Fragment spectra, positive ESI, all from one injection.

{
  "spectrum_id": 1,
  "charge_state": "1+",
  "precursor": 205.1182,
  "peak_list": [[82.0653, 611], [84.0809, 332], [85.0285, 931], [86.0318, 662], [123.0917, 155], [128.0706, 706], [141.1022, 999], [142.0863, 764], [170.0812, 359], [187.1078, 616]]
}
Composition C8H17N2O4+; not identified further. Possibly formed in the source. Estimated probability 1.00. It comes off at 1.2 min.
Assigned peaks: 82.0653: C5H8N+ | 84.0809: C5H10N+ | 85.0285: C4H5O2+ | 123.0917: C7H11N2+ (CH6O4 lost) | 128.0706: C6H10NO2+ (C2H7NO2 lost) | 141.1022: C7H13N2O+ (CH2O2 + H2O lost) | 142.0863: C7H12NO2+ (CH5NO2 lost) | 170.0812: C8H12NO3+ (H2O + NH3 lost) | 187.1078: C8H15N2O3+ (H2O lost)

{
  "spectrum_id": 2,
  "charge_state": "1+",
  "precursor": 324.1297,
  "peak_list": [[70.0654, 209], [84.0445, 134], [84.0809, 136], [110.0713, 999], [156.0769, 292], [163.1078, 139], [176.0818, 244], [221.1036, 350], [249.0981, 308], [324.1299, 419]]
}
Composition C13H18N5O5+; not identified further. Estimated probability 0.94. It comes off at 1.2 min.
Assigned peaks: 70.0654: C4H8N+ | 84.0445: C4H6NO+ | 84.0809: C5H10N+ | 110.0713: C5H8N3+ | 156.0769: C6H10N3O2+ | 176.0818: C9H10N3O+ | 221.1036: C10H13N4O2+ | 249.0981: C11H13N4O3+ (C2H5NO2 lost) | 324.1299: C13H18N5O5+ precursor

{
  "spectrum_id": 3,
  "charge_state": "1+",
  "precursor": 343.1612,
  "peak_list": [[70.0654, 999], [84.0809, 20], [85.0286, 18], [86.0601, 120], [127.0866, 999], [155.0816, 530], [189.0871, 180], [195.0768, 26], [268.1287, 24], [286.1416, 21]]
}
Ion C14H23N4O6+, likely [M+H]+ of C14H22N4O6; structure open. Class: Carboxylic acids and derivatives. Estimated probability 1.00. It comes off at 1.2 min.
Assigned peaks: 70.0654: C4H8N+ | 86.0601: C4H8NO+ | 127.0866: C6H11N2O+ | 155.0816: C7H11N2O2+ | 189.0871: C7H13N2O4+
Possible structures for C14H22N4O6 [M+H]+ (probability): NCC(=O)N1CCCC1C(=O)N1CC(O)CC1C(=O)NCC(=O)O (in silico), p=0.20 | something else, p=0.80

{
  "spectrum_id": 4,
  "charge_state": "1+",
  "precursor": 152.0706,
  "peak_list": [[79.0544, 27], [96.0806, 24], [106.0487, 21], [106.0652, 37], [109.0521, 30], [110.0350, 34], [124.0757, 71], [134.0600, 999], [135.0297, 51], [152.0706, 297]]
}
Composition C8H10NO2+; not identified further. Estimated probability 1.00. It comes off at 1.2 min.
Assigned peaks: 124.0757: C7H10NO+ (CO lost) | 134.0600: C8H8NO+ (H2O lost) | 152.0706: C8H10NO2+ precursor

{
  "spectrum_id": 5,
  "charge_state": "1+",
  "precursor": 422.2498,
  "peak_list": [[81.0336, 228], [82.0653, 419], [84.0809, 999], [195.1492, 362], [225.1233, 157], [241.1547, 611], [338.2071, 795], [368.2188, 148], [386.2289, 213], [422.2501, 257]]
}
Ion C18H36N3O8+, likely [M+H]+ of C18H35N3O8; structure open. Estimated probability 0.77. It comes off at 1.2 min.
Assigned peaks: 81.0336: C5H5O+ | 82.0653: C5H8N+ | 84.0809: C5H10N+ | 195.1492: C11H19N2O+ | 225.1233: C11H17N2O3+ | 241.1547: C12H21N2O3+ | 338.2071: C17H28N3O4+ (CH8O4 lost) | 368.2188: C18H30N3O5+ (3 H2O lost) | 386.2289: C18H32N3O6+ (2 H2O lost) | 422.2501: C18H36N3O8+ precursor

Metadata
Source: Ampelomyces
Instrument: Q Exactive
Preparation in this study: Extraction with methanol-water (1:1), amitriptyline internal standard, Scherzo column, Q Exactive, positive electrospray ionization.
Time: 1 month
Material: fungal Filtrate
Method: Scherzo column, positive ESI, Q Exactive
Extract: methanol-water (1:1)
Study: Tomato Endophyte Positive Mode
Accession: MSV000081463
